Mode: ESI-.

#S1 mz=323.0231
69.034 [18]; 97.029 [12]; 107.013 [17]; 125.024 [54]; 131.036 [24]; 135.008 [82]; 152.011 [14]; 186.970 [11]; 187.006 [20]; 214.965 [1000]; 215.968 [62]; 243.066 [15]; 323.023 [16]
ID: Ion C14H11O7S-, likely [M-H]- of C14H12O7S; structure open. Confidence 0.99. Energy setting: 30.

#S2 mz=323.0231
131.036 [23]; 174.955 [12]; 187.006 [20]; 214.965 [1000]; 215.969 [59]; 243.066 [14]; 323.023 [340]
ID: Ion C14H11O7S-, likely [M-H]- of C14H12O7S; structure open. Confidence 0.99. Energy setting: 20.

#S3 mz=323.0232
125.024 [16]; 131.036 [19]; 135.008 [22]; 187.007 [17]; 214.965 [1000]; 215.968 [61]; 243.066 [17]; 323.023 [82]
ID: Ion C14H11O7S-, likely [M-H]- of C14H12O7S; structure open. Confidence 0.99. Energy setting: 25.

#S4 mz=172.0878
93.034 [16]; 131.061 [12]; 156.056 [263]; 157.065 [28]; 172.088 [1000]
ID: Ion C10H10N3-, likely [M-H]- of C10H11N3; structure open. Confidence 0.98. Energy setting: 20.

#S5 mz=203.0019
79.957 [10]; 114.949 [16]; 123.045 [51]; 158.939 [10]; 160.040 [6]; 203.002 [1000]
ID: Ion C7H7O5S-, likely [M-H]- of C7H8O5S; structure open. Likely class: Organic sulfuric acids and derivatives. Confidence 0.95. Energy setting: 10.
Candidates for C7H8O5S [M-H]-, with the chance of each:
- 3-Methoxyphenol sulfate, COc1cccc(OS(=O)(=O)O)c1 4%
- [3-(hydroxymethyl)phenyl] hydrogen sulfate, O=S(=O)(O)Oc1cccc(CO)c1 (in silico) 4%
- 2-Methoxyphenol sulfate, COc1ccccc1OS(=O)(=O)O 3%
- something else 89%

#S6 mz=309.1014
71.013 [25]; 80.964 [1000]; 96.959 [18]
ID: Ion C12H21O7S-, likely [M-H]- of C12H22O7S; structure open. Likely class: Fatty Acyls. Confidence 1.00. Energy setting: 50.

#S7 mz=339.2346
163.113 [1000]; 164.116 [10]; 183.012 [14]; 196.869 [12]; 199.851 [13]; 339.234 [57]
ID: Ion C23H31O2-, likely [M-H]- of C23H32O2; structure open. Likely class: Benzene and substituted derivatives. Confidence 0.97. Energy setting: 40.
Candidates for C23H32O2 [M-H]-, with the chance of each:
- 2,2`-Methylenebis(6-tert-butyl-p-cresol), Cc1cc(Cc2cc(C)cc(C(C)(C)C)c2O)c(O)c(C(C)(C)C)c1 32%
- Cc1ccc(Cc2ccc(C)c(C(C)(C)C)c2O)c(O)c1C(C)(C)C 4%
- something else 64%

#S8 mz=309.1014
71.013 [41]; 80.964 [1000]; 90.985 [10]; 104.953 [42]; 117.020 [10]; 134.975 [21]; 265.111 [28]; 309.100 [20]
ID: Ion C12H21O7S-, likely [M-H]- of C12H22O7S; structure open. Likely class: Fatty Acyls. Confidence 1.00. Energy setting: 30.

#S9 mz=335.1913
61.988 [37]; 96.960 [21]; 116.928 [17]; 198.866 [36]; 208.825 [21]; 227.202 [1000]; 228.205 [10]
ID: Ion C16H31O5S-, likely [M-H]- of C16H32O5S; structure open. Likely class: Fatty Acyls. Confidence 0.98. Energy setting: 40.
Candidates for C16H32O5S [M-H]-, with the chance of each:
- 2-tetradecanoyloxyethanesulfonic acid, CCCCCCCCCCCCCC(=O)OCCS(=O)(=O)O 46%
- something else 54%

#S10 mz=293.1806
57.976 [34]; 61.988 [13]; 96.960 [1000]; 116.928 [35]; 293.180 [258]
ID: Ion C14H29O4S-, likely [M-H]- of C14H30O4S; structure open. Likely class: Organic sulfuric acids and derivatives. Confidence 0.99. Energy setting: 40.
Candidates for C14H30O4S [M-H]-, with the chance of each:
- sodium-tetradecyl-sulfate, CCCCC(CC)CCC(CC(C)C)OS(=O)(=O)O 30%
- Myristyl sulfate, CCCCCCCCCCCCCCOS(=O)(=O)O 28%
- something else 42%

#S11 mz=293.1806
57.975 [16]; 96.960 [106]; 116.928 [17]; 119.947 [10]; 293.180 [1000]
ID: Ion C14H29O4S-, likely [M-H]- of C14H30O4S; structure open. Likely class: Organic sulfuric acids and derivatives. Confidence 0.99. Energy setting: 25.
Candidates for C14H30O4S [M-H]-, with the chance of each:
- sodium-tetradecyl-sulfate, CCCCC(CC)CCC(CC(C)C)OS(=O)(=O)O 30%
- Myristyl sulfate, CCCCCCCCCCCCCCOS(=O)(=O)O 28%
- something else 42%

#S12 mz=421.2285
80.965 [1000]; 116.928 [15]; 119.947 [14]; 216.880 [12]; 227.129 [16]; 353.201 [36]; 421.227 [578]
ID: Ion C20H37O7S-, likely [M-H]- of C20H38O7S; structure open. Likely class: Fatty Acyls. Confidence 0.96. Energy setting: 25.
Candidates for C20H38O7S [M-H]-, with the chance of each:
- Docusate, CCCCC(CC)COC(=O)CC(C(=O)OCC(CC)CCCC)S(=O)(=O)O 22%
- 1,4-dioctoxy-1,4-dioxobutane-2-sulfonic acid, CCCCCCCCOC(=O)CC(C(=O)OCCCCCCCC)S(=O)(=O)O 4%
- something else 74%

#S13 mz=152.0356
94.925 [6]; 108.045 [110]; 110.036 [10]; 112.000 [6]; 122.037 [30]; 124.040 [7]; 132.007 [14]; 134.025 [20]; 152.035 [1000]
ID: Ion C7H6NO3-, likely [M-H]- of C7H7NO3; structure open. Confidence 0.97. Energy setting: 15.
Candidates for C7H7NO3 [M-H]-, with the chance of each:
- 4-methyl-6-nitrosobenzene-1,3-diol, Cc1cc(N=O)c(O)cc1O 5%
- 5-methyl-4-nitrosobenzene-1,3-diol, Cc1cc(O)cc(O)c1N=O 5%
- something else 90%

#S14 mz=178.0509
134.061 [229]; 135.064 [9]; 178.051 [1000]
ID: The ion is C9H8NO3-. Confidence 1.00. Energy setting: 10.

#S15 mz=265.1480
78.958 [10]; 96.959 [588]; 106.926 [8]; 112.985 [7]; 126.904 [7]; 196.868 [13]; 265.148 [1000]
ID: Ion C12H25O4S-, likely [M-H]- of C12H26O4S; structure open. Likely class: Organic sulfuric acids and derivatives. Confidence 0.97. Energy setting: 30.
Candidates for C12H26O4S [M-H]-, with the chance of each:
- Dodecyl sulfate, CCCCCCCCCCCCOS(=O)(=O)O 30%
- dodecan-5-yl hydrogen sulfate, CCCCCCCC(CCCC)OS(=O)(=O)O 4%
- dodecan-4-yl hydrogen sulfate, CCCCCCCCC(CCC)OS(=O)(=O)O 4%
- something else 62%

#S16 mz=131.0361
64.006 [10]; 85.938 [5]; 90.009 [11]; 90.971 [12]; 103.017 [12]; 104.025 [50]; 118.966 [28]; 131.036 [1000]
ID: The ion is C6H3N4-. Confidence 0.94. Energy setting: 30.

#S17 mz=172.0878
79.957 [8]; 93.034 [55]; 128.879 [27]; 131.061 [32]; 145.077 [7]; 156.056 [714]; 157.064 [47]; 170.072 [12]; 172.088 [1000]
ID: Tentative composition C10H10N3-. Confidence 0.60. Energy setting: 25.
Candidates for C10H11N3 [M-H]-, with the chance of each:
- 2,4,6-Trimethyl-1,4-dihydropyridine-3,5-dicarbonitrile, CC1=C(C#N)C(C)C(C#N)=C(C)N1 12%
- something else 88%

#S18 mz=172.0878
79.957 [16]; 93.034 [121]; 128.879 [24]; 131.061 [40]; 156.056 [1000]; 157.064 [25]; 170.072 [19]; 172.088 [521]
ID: Ion C10H10N3-, likely [M-H]- of C10H11N3; structure open. Confidence 0.97. Energy setting: 30.

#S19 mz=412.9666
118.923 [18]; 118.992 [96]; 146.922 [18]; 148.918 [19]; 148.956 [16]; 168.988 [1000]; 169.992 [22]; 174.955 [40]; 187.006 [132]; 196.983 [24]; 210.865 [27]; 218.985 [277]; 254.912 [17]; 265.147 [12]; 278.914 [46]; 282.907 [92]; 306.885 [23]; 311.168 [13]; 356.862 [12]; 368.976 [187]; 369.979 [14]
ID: Putatively Perfluorooctanoic acid (C8HF15O2, [M-H]-): O=C(O)C(F)(F)C(F)(F)C(F)(F)C(F)(F)C(F)(F)C(F)(F)C(F)(F)F. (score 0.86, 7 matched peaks). Energy setting: 25.

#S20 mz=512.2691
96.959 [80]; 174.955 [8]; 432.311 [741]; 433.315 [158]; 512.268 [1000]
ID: [M-H]- of C26H43NO7S: Sulfoglycolithocholic acid, CC(CCC(=O)NCC(=O)O)C1CCC2C3CCC4CC(OS(=O)(=O)O)CCC4(C)C3CCC12C. Likely class: Steroids and steroid derivatives. Confidence 0.91. Energy setting: 30.
Candidates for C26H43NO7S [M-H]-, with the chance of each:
- Sulfoglycolithocholic acid, CC(CCC(=O)NCC(=O)O)C1CCC2C3CCC4CC(OS(=O)(=O)O)CCC4(C)C3CCC12C 91%
- something else 9%

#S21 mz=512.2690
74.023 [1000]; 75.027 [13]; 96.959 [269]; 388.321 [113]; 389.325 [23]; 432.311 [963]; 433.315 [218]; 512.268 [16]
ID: [M-H]- of C26H43NO7S: Sulfoglycolithocholic acid, CC(CCC(=O)NCC(=O)O)C1CCC2C3CCC4CC(OS(=O)(=O)O)CCC4(C)C3CCC12C. Likely class: Steroids and steroid derivatives. Confidence 0.96. Energy setting: 50.
Candidates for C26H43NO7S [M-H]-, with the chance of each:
- Sulfoglycolithocholic acid, CC(CCC(=O)NCC(=O)O)C1CCC2C3CCC4CC(OS(=O)(=O)O)CCC4(C)C3CCC12C 96%
- something else 4%

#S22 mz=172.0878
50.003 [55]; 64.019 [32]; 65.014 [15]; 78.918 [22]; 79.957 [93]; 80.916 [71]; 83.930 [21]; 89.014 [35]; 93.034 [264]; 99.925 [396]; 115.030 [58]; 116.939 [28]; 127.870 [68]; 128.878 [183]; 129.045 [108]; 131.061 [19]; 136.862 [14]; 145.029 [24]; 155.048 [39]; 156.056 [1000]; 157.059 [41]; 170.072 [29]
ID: Ion C10H10N3-, likely [M-H]- of C10H11N3; structure open. Confidence 0.93. Energy setting: 50.

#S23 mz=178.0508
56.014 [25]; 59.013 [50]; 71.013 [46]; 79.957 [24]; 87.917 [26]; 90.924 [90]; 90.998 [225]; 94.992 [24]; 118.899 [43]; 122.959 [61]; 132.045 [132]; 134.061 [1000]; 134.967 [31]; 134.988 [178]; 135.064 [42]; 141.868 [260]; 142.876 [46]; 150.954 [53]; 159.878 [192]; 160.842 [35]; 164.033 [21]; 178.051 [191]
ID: The ion is C9H8NO3-. Confidence 0.99. Energy setting: 30.

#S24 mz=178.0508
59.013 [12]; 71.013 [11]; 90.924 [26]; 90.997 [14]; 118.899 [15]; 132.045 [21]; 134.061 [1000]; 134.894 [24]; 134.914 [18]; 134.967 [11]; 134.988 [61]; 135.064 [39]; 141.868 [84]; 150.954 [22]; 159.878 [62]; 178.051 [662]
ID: The ion is C9H8NO3-. Confidence 1.00. Energy setting: 20.

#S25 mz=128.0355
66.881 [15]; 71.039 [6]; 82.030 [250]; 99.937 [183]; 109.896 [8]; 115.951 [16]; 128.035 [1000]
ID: The ion is C5H6NO3-. Confidence 1.00. Energy setting: 40.

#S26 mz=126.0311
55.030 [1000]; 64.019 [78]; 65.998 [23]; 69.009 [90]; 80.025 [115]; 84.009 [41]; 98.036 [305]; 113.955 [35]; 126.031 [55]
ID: The ion is C4H4N3O2-. Confidence 1.00. Energy setting: 40.

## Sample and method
Species named by the depositors: Homo sapiens
Project: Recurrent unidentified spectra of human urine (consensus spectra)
